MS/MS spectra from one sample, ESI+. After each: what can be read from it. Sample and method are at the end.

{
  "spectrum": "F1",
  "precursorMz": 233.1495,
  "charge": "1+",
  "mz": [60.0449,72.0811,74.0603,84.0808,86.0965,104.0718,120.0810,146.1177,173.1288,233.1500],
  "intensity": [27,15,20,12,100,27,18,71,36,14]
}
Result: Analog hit: Ser-Ile | CCC(C)C(NC(=O)C(N)CO)C(=O)O | [M+H]+ | delta +14.0157 | +CH2. So [M+H]+ of C10H20N2O4. The scaffold is a hypothesis. RT 102 s.

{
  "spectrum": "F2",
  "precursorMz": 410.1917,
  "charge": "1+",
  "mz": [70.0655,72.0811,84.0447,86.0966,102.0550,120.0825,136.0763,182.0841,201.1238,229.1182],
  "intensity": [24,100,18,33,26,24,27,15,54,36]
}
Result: C19H28N3O7+; most likely C19H27N3O7 as [M+H]+. No structure assigned. Estimated probability 1.00. RT 91 s.
Chance of each structure for C19H27N3O7 [M+H]+: 0.48 Val-Glu-Tyr, CC(C)C(N)C(=O)NC(CCC(=O)O)C(=O)NC(Cc1ccc(O)cc1)C(=O)O; 0.08 Glu-Val-Tyr, CC(C)C(NC(=O)C(N)CCC(=O)O)C(=O)NC(Cc1ccc(O)cc1)C(=O)O; 0.44 other

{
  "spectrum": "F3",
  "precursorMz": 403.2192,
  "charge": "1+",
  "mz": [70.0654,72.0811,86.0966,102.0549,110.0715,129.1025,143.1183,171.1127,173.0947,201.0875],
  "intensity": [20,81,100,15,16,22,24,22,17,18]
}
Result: C17H31N4O7+; most likely C17H30N4O7 as [M+H]+. No structure assigned. Estimated probability 0.92. RT 89 s.

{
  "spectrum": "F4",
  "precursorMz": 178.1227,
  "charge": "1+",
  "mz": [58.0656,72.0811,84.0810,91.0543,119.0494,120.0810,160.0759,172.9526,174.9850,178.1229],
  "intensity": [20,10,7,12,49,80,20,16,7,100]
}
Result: The ion is C11H16NO+. Estimated probability 0.98. RT 87 s.
Chance of each structure for C11H16NO [M]+: 0.39 trimethyl(phenacyl)azanium, C[N+](C)(C)CC(=O)c1ccccc1; 0.61 other

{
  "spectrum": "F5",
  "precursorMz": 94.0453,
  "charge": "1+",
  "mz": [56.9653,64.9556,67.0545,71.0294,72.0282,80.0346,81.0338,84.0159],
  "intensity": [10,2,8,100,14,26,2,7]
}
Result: Unassigned. RT 80 s.

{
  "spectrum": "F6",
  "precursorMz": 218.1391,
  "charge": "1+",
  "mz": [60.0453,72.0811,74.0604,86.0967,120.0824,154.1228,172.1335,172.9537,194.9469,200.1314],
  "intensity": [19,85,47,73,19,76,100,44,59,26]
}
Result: The ion is C10H20NO4+. Estimated probability 1.00. RT 83 s.

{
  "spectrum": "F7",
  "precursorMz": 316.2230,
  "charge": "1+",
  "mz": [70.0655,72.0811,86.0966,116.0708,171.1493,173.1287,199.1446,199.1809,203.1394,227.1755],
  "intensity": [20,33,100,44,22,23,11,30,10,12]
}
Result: C15H30N3O4+; most likely C15H29N3O4 as [M+H]+. No structure assigned. Estimated probability 0.96. RT 95 s.

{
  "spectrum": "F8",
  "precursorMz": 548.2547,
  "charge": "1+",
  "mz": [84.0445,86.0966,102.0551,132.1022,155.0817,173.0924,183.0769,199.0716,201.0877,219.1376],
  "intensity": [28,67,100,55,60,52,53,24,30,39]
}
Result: C22H38N5O11+; most likely C22H37N5O11 as [M+H]+. No structure assigned. Estimated probability 0.90. RT 91 s.

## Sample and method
Sample origin: Mus musculus
MS platform: Q-Exactive
Preparation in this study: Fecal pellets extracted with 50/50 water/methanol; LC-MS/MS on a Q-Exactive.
Genotype: LDLR knockout
Cage: 6
Setting: In chamber
Time: collection 2
Treatment: intermittent hypoxia (IHH)
Medium: high-fat diet
Material: feces
Dose: 6 weeks
Latitude and longitude as deposited: 32.84 N, 117.26 W
Extract: 50/50 water/methanol
Data set: Mouse Fecal Metabolites
Keywords: Mouse, Fecal, Feces
MassIVE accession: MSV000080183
